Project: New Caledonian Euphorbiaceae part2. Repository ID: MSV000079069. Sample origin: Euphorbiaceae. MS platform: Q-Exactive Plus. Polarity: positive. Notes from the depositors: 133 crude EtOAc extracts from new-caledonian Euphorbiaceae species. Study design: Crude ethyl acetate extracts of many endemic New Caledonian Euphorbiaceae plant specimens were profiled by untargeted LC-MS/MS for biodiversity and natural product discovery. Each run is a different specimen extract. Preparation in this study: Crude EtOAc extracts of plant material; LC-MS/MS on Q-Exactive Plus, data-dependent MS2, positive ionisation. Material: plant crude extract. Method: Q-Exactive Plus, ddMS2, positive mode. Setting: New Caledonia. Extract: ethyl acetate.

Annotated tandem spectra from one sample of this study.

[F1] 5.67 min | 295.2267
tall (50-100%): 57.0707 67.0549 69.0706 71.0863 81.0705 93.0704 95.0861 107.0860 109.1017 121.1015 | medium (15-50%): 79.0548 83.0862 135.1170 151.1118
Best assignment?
[M+H]+ of FA 18:3;O, C18H30O3; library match, given at the level the spectrum supports. Belongs to fatty acid.
Peak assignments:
  151.1118 C10H15O+
  135.1170 C10H15+
  109.1017 C8H13+
  107.0860 C8H11+
  95.0861 C7H11+
  93.0704 C7H9+
  83.0862 C6H11+
  81.0705 C6H9+
  79.0548 C6H7+
  71.0863 C5H11+
  69.0706 C5H9+
  67.0549 C5H7+
  57.0707 C4H9+

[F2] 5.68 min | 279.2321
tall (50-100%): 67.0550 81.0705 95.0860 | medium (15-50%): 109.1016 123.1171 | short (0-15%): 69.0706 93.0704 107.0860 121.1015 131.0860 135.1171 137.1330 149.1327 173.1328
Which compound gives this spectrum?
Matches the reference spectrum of FA 18:3: C18H30O2, ion [M+H]+. The chain is known only by its carbons and double bonds. (fatty acid).
Peak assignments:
  149.1327 C11H17+
  137.1330 C10H17+
  135.1171 C10H15+
  131.0860 C10H11+
  123.1171 C9H15+
  109.1016 C8H13+
  107.0860 C8H11+
  95.0860 C7H11+
  93.0704 C7H9+
  81.0705 C6H9+
  69.0706 C5H9+
  67.0550 C5H7+

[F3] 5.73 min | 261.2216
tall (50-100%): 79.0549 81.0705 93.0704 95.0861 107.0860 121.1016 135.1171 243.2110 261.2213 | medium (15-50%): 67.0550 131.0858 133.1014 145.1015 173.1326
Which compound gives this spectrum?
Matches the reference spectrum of FA 18:3: C18H30O2, ion [M+H-H2O]+. The chain is known only by its carbons and double bonds. Compound class: fatty acid.
Peak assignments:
  261.2213 C18H29O+ precursor
  243.2110 C18H27+ loss of H2O
  173.1326 C13H17+ loss of C5H12O
  145.1015 C11H13+
  135.1171 C10H15+
  133.1014 C10H13+
  131.0858 C10H11+
  107.0860 C8H11+
  95.0861 C7H11+
  93.0704 C7H9+
  81.0705 C6H9+
  79.0549 C6H7+
  67.0550 C5H7+

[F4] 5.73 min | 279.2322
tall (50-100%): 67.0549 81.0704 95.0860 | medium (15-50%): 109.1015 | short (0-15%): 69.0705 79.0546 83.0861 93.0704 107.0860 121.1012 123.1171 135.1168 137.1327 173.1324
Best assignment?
FA 18:3, C18H30O2, [M+H]+ (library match). (fatty acid).
Peak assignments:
  137.1327 C10H17+
  135.1168 C10H15+
  123.1171 C9H15+
  109.1015 C8H13+
  107.0860 C8H11+
  95.0860 C7H11+
  93.0704 C7H9+
  83.0861 C6H11+
  81.0704 C6H9+
  79.0546 C6H7+
  69.0705 C5H9+
  67.0549 C5H7+

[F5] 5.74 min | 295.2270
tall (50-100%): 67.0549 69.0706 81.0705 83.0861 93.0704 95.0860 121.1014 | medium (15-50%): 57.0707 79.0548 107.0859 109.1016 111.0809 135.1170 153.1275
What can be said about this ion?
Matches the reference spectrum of FA 18:3;O: C18H30O3, ion [M+H]+. Class: fatty acid.
Peak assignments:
  153.1275 C10H17O+
  135.1170 C10H15+
  109.1016 C8H13+
  107.0859 C8H11+
  95.0860 C7H11+
  93.0704 C7H9+
  83.0861 C6H11+
  81.0705 C6H9+
  79.0548 C6H7+
  69.0706 C5H9+
  67.0549 C5H7+
  57.0707 C4H9+

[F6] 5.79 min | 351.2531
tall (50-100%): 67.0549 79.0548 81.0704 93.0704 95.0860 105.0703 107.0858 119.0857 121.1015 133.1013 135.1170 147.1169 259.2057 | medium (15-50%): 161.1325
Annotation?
Tentative: 1,2-dihydroxyheptadec-16-en-4-yl acetate (C19H36O4, [M+Na]+), C=CCCCCCCCCCCCC(CC(O)CO)OC(C)=O, or a close isomer. Branching and double-bond position are not determined by this spectrum. (Fatty Acyls).
Peak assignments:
  259.2057 C18H27O+ loss of CH9NaO3
  161.1325 C12H17+
  147.1169 C11H15+
  135.1170 C10H15+
  133.1013 C10H13+
  119.0857 C9H11+
  107.0858 C8H11+
  105.0703 C8H9+
  95.0860 C7H11+
  93.0704 C7H9+
  81.0704 C6H9+
  79.0548 C6H7+
  67.0549 C5H7+

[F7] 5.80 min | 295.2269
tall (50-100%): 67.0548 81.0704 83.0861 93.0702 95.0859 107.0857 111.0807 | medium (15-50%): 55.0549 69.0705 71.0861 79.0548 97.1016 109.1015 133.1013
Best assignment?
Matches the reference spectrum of FA 18:3;O: C18H30O3, ion [M+H]+. The places of the oxygens and of any double bond are not determined. Class: fatty acid.
Peak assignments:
  133.1013 C10H13+
  109.1015 C8H13+
  107.0857 C8H11+
  97.1016 C7H13+
  95.0859 C7H11+
  93.0702 C7H9+
  83.0861 C6H11+
  81.0704 C6H9+
  79.0548 C6H7+
  71.0861 C5H11+
  69.0705 C5H9+
  67.0548 C5H7+
  55.0549 C4H7+

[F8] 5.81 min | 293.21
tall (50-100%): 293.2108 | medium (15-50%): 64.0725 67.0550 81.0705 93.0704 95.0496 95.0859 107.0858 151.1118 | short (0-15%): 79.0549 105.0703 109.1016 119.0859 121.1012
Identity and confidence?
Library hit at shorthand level: FA 18:3;O2 | C18H30O4 | [M+H-H2O]+. Only the carbons, unsaturation and extra oxygens of the chain are known. (fatty acid).
Peak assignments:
  293.2108 C18H29O3+ precursor
  151.1118 C10H15O+
  119.0859 C9H11+
  109.1016 C8H13+
  107.0858 C8H11+
  105.0703 C8H9+
  95.0859 C7H11+
  95.0496 C6H7O+
  93.0704 C7H9+
  81.0705 C6H9+
  79.0549 C6H7+
  67.0550 C5H7+

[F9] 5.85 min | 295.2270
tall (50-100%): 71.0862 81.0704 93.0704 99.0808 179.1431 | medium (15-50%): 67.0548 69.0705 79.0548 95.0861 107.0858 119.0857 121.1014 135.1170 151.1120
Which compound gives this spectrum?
C18H30O3, seen as [M+H]+: FA 18:3;O. The places of the oxygens and of any double bond are not determined. Class: fatty acid.
Peak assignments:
  179.1431 C12H19O+
  151.1120 C10H15O+
  135.1170 C10H15+
  119.0857 C9H11+
  107.0858 C8H11+
  99.0808 C6H11O+
  95.0861 C7H11+
  93.0704 C7H9+
  81.0704 C6H9+
  79.0548 C6H7+
  71.0862 C5H11+
  69.0705 C5H9+
  67.0548 C5H7+

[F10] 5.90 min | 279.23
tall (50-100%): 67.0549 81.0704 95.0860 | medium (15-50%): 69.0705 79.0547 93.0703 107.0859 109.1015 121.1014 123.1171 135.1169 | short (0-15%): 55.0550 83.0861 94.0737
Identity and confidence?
C18H32O3, seen as [M+H-H2O]+: FA 18:2;O. The places of the oxygens and of any double bond are not determined. Compound class: fatty acid.
Peak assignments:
  135.1169 C10H15+
  123.1171 C9H15+
  109.1015 C8H13+
  107.0859 C8H11+
  95.0860 C7H11+
  93.0703 C7H9+
  83.0861 C6H11+
  81.0704 C6H9+
  79.0547 C6H7+
  69.0705 C5H9+
  67.0549 C5H7+
  55.0550 C4H7+

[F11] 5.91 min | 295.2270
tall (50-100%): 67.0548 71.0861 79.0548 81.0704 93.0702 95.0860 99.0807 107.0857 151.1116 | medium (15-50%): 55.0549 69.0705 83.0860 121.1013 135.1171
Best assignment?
[M+H]+ of FA 18:3;O, C18H30O3; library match, given at the level the spectrum supports. Only the carbons, unsaturation and extra oxygens of the chain are known. (fatty acid).
Peak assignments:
  151.1116 C10H15O+
  135.1171 C10H15+
  107.0857 C8H11+
  99.0807 C6H11O+
  95.0860 C7H11+
  93.0702 C7H9+
  83.0860 C6H11+
  81.0704 C6H9+
  79.0548 C6H7+
  71.0861 C5H11+
  69.0705 C5H9+
  67.0548 C5H7+
  55.0549 C4H7+

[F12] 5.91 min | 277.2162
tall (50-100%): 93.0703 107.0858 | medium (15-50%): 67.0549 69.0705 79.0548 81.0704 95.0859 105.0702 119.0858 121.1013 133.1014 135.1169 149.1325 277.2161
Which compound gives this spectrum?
FA 18:4, C18H28O2, [M+H]+ (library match). Double-bond position and branching are not determined. Compound class: fatty acid.
Peak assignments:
  277.2161 C18H29O2+ precursor
  149.1325 C11H17+
  135.1169 C10H15+
  133.1014 C10H13+
  119.0858 C9H11+
  107.0858 C8H11+
  105.0702 C8H9+
  95.0859 C7H11+
  93.0703 C7H9+
  81.0704 C6H9+
  79.0548 C6H7+
  69.0705 C5H9+
  67.0549 C5H7+

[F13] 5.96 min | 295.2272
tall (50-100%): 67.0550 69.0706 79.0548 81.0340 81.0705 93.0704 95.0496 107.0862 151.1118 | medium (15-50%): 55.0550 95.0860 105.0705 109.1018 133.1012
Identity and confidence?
Lipid FA 18:3;O (C18H30O3, [M+H]+), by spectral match. The places of the oxygens and of any double bond are not determined. Belongs to fatty acid.
Peak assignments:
  151.1118 C10H15O+
  133.1012 C10H13+
  109.1018 C8H13+
  107.0862 C8H11+
  105.0705 C8H9+
  95.0860 C7H11+
  95.0496 C6H7O+
  93.0704 C7H9+
  81.0705 C6H9+
  81.0340 C5H5O+
  79.0548 C6H7+
  69.0706 C5H9+
  67.0550 C5H7+
  55.0550 C4H7+

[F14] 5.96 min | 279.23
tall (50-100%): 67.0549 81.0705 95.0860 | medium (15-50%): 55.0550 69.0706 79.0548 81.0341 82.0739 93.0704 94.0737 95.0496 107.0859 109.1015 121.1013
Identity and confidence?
[M+H]+ of C18H30O2. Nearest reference: FA 18:3; the fit is partial. (fatty acid).
Peak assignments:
  109.1015 C8H13+
  107.0859 C8H11+
  95.0860 C7H11+
  93.0704 C7H9+
  81.0705 C6H9+
  79.0548 C6H7+
  69.0706 C5H9+
  67.0549 C5H7+
  55.0550 C4H7+

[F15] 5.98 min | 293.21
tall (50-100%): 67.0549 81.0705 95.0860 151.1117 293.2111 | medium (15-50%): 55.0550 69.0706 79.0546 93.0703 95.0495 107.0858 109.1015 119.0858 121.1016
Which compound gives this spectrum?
Lipid FA 18:3;O2 (C18H30O4, [M+H-H2O]+), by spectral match. The places of the oxygens and of any double bond are not determined. Belongs to fatty acid.
Peak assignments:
  293.2111 C18H29O3+ precursor
  151.1117 C10H15O+
  119.0858 C9H11+
  109.1015 C8H13+
  107.0858 C8H11+
  95.0860 C7H11+
  95.0495 C6H7O+
  93.0703 C7H9+
  81.0705 C6H9+
  79.0546 C6H7+
  69.0706 C5H9+
  67.0549 C5H7+
  55.0550 C4H7+

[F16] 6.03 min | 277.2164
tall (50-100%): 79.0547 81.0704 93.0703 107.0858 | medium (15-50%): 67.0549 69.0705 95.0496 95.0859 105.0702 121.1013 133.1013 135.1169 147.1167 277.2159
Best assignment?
[M+H]+ of FA 18:4, C18H28O2; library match, given at the level the spectrum supports. Class: fatty acid.
Peak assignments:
  277.2159 C18H29O2+ precursor
  147.1167 C11H15+
  135.1169 C10H15+
  133.1013 C10H13+
  107.0858 C8H11+
  105.0702 C8H9+
  95.0859 C7H11+
  95.0496 C6H7O+
  93.0703 C7H9+
  81.0704 C6H9+
  79.0547 C6H7+
  69.0705 C5H9+
  67.0549 C5H7+

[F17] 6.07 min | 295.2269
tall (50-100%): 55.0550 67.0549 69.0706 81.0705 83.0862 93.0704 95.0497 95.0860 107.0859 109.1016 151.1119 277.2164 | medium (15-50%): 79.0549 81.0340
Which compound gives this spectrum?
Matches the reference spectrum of FA 18:3;O: C18H30O3, ion [M+H]+. Only the carbons, unsaturation and extra oxygens of the chain are known. (fatty acid).
Peak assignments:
  277.2164 C18H29O2+ loss of H2O
  151.1119 C10H15O+
  109.1016 C8H13+
  107.0859 C8H11+
  95.0860 C7H11+
  95.0497 C6H7O+
  93.0704 C7H9+
  83.0862 C6H11+
  81.0705 C6H9+
  81.0340 C5H5O+
  79.0549 C6H7+
  69.0706 C5H9+
  67.0549 C5H7+
  55.0550 C4H7+

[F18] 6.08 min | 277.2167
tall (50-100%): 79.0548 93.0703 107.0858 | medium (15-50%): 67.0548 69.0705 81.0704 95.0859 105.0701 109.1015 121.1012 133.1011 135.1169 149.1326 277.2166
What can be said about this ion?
FA 18:4, C18H28O2, [M+H]+ (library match). The chain is known only by its carbons and double bonds. Class: fatty acid. Co-elutes with F17, which gives this ion as a fragment: possibly formed in the source.
Peak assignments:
  277.2166 C18H29O2+ precursor
  149.1326 C11H17+
  135.1169 C10H15+
  133.1011 C10H13+
  109.1015 C8H13+
  107.0858 C8H11+
  105.0701 C8H9+
  95.0859 C7H11+
  93.0703 C7H9+
  81.0704 C6H9+
  79.0548 C6H7+
  69.0705 C5H9+
  67.0548 C5H7+

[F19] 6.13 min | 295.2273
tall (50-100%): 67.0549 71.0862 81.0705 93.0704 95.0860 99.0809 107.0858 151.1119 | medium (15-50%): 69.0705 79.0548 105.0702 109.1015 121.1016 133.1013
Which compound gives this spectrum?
Lipid FA 18:3;O (C18H30O3, [M+H]+), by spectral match. Only the carbons, unsaturation and extra oxygens of the chain are known. (fatty acid).
Peak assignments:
  151.1119 C10H15O+
  133.1013 C10H13+
  109.1015 C8H13+
  107.0858 C8H11+
  105.0702 C8H9+
  99.0809 C6H11O+
  95.0860 C7H11+
  93.0704 C7H9+
  81.0705 C6H9+
  79.0548 C6H7+
  71.0862 C5H11+
  69.0705 C5H9+
  67.0549 C5H7+

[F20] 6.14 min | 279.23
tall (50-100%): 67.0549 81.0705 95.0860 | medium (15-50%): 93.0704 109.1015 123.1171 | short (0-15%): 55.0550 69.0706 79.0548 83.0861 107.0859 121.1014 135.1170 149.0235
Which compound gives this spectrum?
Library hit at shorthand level: FA 18:2;O | C18H32O3 | [M+H-H2O]+. Only the carbons, unsaturation and extra oxygens of the chain are known. Compound class: fatty acid.
Peak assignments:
  135.1170 C10H15+
  123.1171 C9H15+
  109.1015 C8H13+
  107.0859 C8H11+
  95.0860 C7H11+
  93.0704 C7H9+
  83.0861 C6H11+
  81.0705 C6H9+
  79.0548 C6H7+
  69.0706 C5H9+
  67.0549 C5H7+
  55.0550 C4H7+
